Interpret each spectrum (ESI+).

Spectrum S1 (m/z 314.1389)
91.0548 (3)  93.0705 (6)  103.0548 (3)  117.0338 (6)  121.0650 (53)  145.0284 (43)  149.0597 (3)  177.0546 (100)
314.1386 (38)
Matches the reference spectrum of feruloyltyramine. Formula C18H19NO4, ion [M+H]+, structure COc1cc(C=CC(=O)NCCc2ccc(O)cc2)ccc1O. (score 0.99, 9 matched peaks). RT = 117 s.
Peaks:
- 91.0548 C7H7+ benzyl/tropylium
- 93.0705 C7H9+
- 103.0548 C8H7+
- 117.0338 C8H5O+ (loss of C10H15NO3)
- 121.0650 C8H9O+ (*CCc1ccc(O)cc1)
- 145.0284 C9H5O2+ (loss of C9H15NO2)
- 149.0597 C9H9O2+ (*C=Cc1ccc(O)c(OC)c1)
- 177.0546 C10H9O3+ feruloyl acylium
- 314.1386 C18H20NO4+ (precursor)

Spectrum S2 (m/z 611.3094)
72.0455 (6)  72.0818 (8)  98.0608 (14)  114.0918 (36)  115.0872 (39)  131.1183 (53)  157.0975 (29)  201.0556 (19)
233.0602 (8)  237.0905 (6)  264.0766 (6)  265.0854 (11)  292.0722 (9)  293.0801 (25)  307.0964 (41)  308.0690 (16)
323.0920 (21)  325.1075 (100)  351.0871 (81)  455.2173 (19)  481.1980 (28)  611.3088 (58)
C32H43N4O8+; most likely C32H42N4O8 as [M+H]+. No structure assigned. RT = 109 s.
Peaks:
- 72.0455 C3H6NO+
- 72.0818 C4H10N+
- 98.0608 C5H8NO+
- 114.0918 C6H12NO+
- 115.0872 C5H11N2O+
- 131.1183 C6H15N2O+
- 157.0975 C7H13N2O2+
- 201.0556 C12H9O3+
- 233.0602 C16H9O2+
- 264.0766 C15H10N3O2+
- 292.0722 C16H10N3O3+
- 307.0964 C19H15O4+
- 325.1075 C19H17O5+
- 351.0871 C20H15O6+
- 455.2173 C25H31N2O6+ (loss of C7H12N2O2)
- 481.1980 C26H29N2O7+ (loss of C6H14N2O)
- 611.3088 C32H43N4O8+ (precursor)
Ranked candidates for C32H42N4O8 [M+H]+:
- COc1cc(C2Oc3c(OC)cc(C=CC(=O)NCCCCNC(C)=O)cc3C2C(=O)NCCCCNC(C)=O)ccc1O (in silico), p=0.22
- something else, p=0.78

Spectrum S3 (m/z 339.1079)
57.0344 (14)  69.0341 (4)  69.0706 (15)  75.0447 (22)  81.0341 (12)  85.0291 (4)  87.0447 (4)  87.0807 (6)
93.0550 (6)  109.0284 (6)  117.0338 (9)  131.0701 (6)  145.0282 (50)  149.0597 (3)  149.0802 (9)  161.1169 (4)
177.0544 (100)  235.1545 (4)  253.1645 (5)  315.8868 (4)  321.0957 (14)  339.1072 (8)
Composition C16H19O8+; not identified further. RT = 113 s.
Peaks:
- 57.0344 C3H5O+
- 69.0706 C5H9+
- 75.0447 C3H7O2+
- 81.0341 C5H5O+
- 87.0447 C4H7O2+
- 87.0807 C5H11O+
- 93.0550 C3H9O3+
- 109.0284 C6H5O2+
- 117.0338 C8H5O+
- 131.0701 C6H11O3+
- 145.0282 C9H5O2+ (loss of C7H14O6)
- 149.0802 C6H13O4+ (loss of C10H6O4)
- 177.0544 C10H9O3+ (loss of C6H10O5)
- 339.1072 C16H19O8+ (precursor)

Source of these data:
Species: Solanum tuberosum
Mass spectrometer: Orbitrap
Extract: methanol with 1% acetic acid
Material: tuber skin (periderm)
Accession: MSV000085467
